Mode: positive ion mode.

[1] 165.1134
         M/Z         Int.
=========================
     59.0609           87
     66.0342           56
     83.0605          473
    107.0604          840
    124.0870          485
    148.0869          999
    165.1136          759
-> Composition C8H13N4+; not identified further. (p = 1.00). Eluted at 709 s.
Peaks: 165.1136 C8H13N4+ precursor; 148.0869 C8H10N3+ loss of NH3; 124.0870 C6H10N3+ loss of C2H3N; 107.0604 C6H7N2+ loss of C2H6N2; 83.0605 C4H7N2+ loss of C4H6N2; 66.0342 C4H4N+ loss of C4H9N3; 59.0609 C2H7N2+

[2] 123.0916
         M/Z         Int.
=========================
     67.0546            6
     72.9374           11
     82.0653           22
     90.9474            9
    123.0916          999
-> Composition C7H11N2+; not identified further. (p = 1.00). Eluted at 707 s.
Peaks: 123.0916 C7H11N2+ precursor; 82.0653 C5H8N+ loss of C2H3N; 67.0546 C5H7+ loss of C2H4N2

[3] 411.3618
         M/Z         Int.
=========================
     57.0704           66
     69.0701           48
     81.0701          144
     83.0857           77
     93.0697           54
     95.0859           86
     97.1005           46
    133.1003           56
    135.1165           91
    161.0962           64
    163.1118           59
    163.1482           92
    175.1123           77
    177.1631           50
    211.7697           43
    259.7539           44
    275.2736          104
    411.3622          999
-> Composition C29H47O+; not identified further. (p = 0.99). Eluted at 616 s.
Possible structures for C29H46O [M+H]+ (probability): 0.27 Stigmasta-4,6-dien-3-one, CCC(CCC(C)C1CCC2C3C=CC4=CC(=O)CCC4(C)C3CCC12C)C(C)C; 0.08 Stigmasta-3,5-dien-7-one, CCC(CCC(C)C1CCC2C3C(=O)C=C4C=CCCC4(C)C3CCC12C)C(C)C; 0.03 2,4-Methylene cholesterol, C=C1CC2(C)C(=CCC3C2CCC2(C)C(C(C)CCCC(C)C)CCC32)C(=C)C1O; 0.62 something else
Peaks: 411.3622 C29H47O+ precursor; 275.2736 C20H35+; 177.1631 C13H21+; 175.1123 C12H15O+; 163.1482 C12H19+; 163.1118 C11H15O+; 161.0962 C11H13O+; 135.1165 C10H15+; 97.1005 C7H13+; 95.0859 C7H11+; 93.0697 C7H9+; 83.0857 C6H11+; 81.0701 C6H9+; 69.0701 C5H9+; 57.0704 C4H9+

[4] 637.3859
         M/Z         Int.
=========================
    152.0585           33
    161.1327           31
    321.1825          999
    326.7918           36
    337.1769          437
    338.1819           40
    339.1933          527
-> Unassigned. Eluted at 526 s.

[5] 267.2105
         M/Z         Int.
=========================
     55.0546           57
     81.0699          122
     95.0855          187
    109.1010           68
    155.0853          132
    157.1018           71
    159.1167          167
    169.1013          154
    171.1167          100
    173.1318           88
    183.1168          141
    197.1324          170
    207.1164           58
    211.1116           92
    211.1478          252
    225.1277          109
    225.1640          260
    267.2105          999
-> Composition C20H27+; not identified further. (p = 1.00). Eluted at 515 s.
Peaks: 267.2105 C20H27+ precursor; 225.1640 C17H21+ loss of C3H6; 211.1478 C16H19+ loss of C4H8; 197.1324 C15H17+ loss of C5H10; 183.1168 C14H15+ loss of C6H12; 173.1318 C13H17+ loss of C7H10; 171.1167 C13H15+ loss of C7H12; 169.1013 C13H13+ loss of C7H14; 157.1018 C12H13+; 155.0853 C12H11+; 109.1010 C8H13+; 95.0855 C7H11+; 81.0699 C6H9+; 55.0546 C4H7+

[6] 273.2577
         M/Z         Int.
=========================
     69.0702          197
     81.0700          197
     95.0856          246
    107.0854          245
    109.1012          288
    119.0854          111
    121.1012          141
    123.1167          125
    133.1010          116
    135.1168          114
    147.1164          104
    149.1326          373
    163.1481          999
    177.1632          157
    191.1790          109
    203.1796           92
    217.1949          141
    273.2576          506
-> Composition C20H33+; not identified further. (p = 1.00). Eluted at 539 s.
Peaks: 273.2576 C20H33+ precursor; 217.1949 C16H25+ loss of C4H8; 203.1796 C15H23+ loss of C5H10; 191.1790 C14H23+ loss of C6H10; 177.1632 C13H21+ loss of C7H12; 163.1481 C12H19+; 149.1326 C11H17+; 135.1168 C10H15+; 123.1167 C9H15+; 119.0854 C9H11+; 109.1012 C8H13+; 107.0854 C8H11+; 95.0856 C7H11+; 81.0700 C6H9+; 69.0702 C5H9+

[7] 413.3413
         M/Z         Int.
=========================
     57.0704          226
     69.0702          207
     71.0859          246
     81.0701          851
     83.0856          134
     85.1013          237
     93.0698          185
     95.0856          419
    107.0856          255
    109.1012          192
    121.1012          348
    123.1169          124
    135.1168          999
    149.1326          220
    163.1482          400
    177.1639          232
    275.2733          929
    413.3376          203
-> Composition C28H45O2+; not identified further. (p = 0.96). Eluted at 520 s.
Peaks: 413.3376 C28H45O2+ precursor; 275.2733 C20H35+; 177.1639 C13H21+; 163.1482 C12H19+; 149.1326 C11H17+; 135.1168 C10H15+; 123.1169 C9H15+; 109.1012 C8H13+; 107.0856 C8H11+; 95.0856 C7H11+; 93.0698 C7H9+; 85.1013 C6H13+; 83.0856 C6H11+; 81.0701 C6H9+; 71.0859 C5H11+; 69.0702 C5H9+; 57.0704 C4H9+

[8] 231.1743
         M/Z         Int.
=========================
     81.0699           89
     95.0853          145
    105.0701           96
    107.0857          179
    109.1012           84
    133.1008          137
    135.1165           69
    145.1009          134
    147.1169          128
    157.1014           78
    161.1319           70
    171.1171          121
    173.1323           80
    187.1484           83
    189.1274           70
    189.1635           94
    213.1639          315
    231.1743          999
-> Composition C16H23O+; not identified further. (p = 1.00). Eluted at 521 s.
Peaks: 231.1743 C16H23O+ precursor; 213.1639 C16H21+ loss of H2O; 189.1635 C14H21+ loss of C2H2O; 189.1274 C13H17O+ loss of C3H6; 187.1484 C14H19+ loss of C2H4O; 173.1323 C13H17+ loss of C3H6O; 171.1171 C13H15+ loss of C3H8O; 161.1319 C12H17+ loss of C4H6O; 157.1014 C12H13+ loss of C4H10O; 135.1165 C10H15+ loss of C6H8O; 109.1012 C8H13+; 107.0857 C8H11+; 105.0701 C8H9+; 95.0853 C7H11+; 81.0699 C6H9+

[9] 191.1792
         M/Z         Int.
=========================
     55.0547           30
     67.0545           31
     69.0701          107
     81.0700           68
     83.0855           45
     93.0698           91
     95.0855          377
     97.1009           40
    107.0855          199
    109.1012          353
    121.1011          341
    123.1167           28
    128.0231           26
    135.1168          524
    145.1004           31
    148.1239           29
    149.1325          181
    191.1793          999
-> Composition C14H23+; not identified further. (p = 1.00). Eluted at 540 s.
Peaks: 191.1793 C14H23+ precursor; 149.1325 C11H17+ loss of C3H6; 135.1168 C10H15+ loss of C4H8; 123.1167 C9H15+ loss of C5H8; 109.1012 C8H13+ loss of C6H10; 107.0855 C8H11+ loss of C6H12; 97.1009 C7H13+ loss of C7H10; 95.0855 C7H11+ loss of C7H12; 93.0698 C7H9+ loss of C7H14; 83.0855 C6H11+; 81.0700 C6H9+; 69.0701 C5H9+; 67.0545 C5H7+; 55.0547 C4H7+

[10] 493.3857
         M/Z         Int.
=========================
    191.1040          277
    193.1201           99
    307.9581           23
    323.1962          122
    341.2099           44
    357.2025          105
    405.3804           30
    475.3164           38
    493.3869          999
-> No annotation. Eluted at 512 s.

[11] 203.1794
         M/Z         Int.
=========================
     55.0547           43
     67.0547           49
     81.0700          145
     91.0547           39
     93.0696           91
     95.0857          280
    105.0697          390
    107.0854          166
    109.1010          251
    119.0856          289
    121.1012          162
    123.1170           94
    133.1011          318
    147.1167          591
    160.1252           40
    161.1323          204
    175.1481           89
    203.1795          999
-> Composition C15H23+; not identified further. (p = 1.00). Eluted at 532 s.
Peaks: 203.1795 C15H23+ precursor; 175.1481 C13H19+ loss of C2H4; 161.1323 C12H17+ loss of C3H6; 123.1170 C9H15+ loss of C6H8; 119.0856 C9H11+ loss of C6H12; 109.1010 C8H13+ loss of C7H10; 107.0854 C8H11+ loss of C7H12; 105.0697 C8H9+ loss of C7H14; 95.0857 C7H11+; 93.0696 C7H9+; 91.0547 C7H7+; 81.0700 C6H9+; 67.0547 C5H7+; 55.0547 C4H7+

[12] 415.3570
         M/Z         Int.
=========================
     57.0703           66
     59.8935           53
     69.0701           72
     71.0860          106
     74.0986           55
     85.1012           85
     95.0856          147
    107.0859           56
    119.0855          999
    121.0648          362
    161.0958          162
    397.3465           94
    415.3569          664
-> Composition C28H47O2+; not identified further. (p = 1.00). Eluted at 539 s.
Peaks: 415.3569 C28H47O2+ precursor; 397.3465 C28H45O+ loss of H2O; 161.0958 C11H13O+; 121.0648 C8H9O+; 119.0855 C9H11+; 107.0859 C8H11+; 95.0856 C7H11+; 85.1012 C6H13+; 71.0860 C5H11+; 69.0701 C5H9+; 57.0703 C4H9+

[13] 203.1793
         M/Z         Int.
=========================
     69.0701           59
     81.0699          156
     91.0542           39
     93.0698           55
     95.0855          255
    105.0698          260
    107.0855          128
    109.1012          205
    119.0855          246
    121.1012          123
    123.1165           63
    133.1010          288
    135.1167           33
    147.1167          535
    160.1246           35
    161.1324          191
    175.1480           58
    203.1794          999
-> Composition C15H23+; not identified further. (p = 1.00). Eluted at 509 s.
Peaks: 203.1794 C15H23+ precursor; 175.1480 C13H19+ loss of C2H4; 161.1324 C12H17+ loss of C3H6; 135.1167 C10H15+ loss of C5H8; 123.1165 C9H15+ loss of C6H8; 119.0855 C9H11+ loss of C6H12; 109.1012 C8H13+ loss of C7H10; 107.0855 C8H11+ loss of C7H12; 105.0698 C8H9+ loss of C7H14; 95.0855 C7H11+; 93.0698 C7H9+; 91.0542 C7H7+; 81.0699 C6H9+; 69.0701 C5H9+

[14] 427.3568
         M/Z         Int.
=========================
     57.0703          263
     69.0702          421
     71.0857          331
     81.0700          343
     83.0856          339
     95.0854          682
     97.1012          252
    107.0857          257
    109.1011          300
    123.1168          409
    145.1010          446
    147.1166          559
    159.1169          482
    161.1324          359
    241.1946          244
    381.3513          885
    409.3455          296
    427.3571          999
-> Composition C29H47O2+; not identified further. (p = 0.97). Eluted at 542 s.
Peaks: 427.3571 C29H47O2+ precursor; 409.3455 C29H45O+ loss of H2O; 381.3513 C28H45+ loss of CH2O2; 241.1946 C18H25+; 161.1324 C12H17+; 123.1168 C9H15+; 109.1011 C8H13+; 107.0857 C8H11+; 97.1012 C7H13+; 95.0854 C7H11+; 83.0856 C6H11+; 81.0700 C6H9+; 71.0857 C5H11+; 69.0702 C5H9+; 57.0703 C4H9+

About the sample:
Source given for the study: environmental samples
MS platform: Q Exactive
Method: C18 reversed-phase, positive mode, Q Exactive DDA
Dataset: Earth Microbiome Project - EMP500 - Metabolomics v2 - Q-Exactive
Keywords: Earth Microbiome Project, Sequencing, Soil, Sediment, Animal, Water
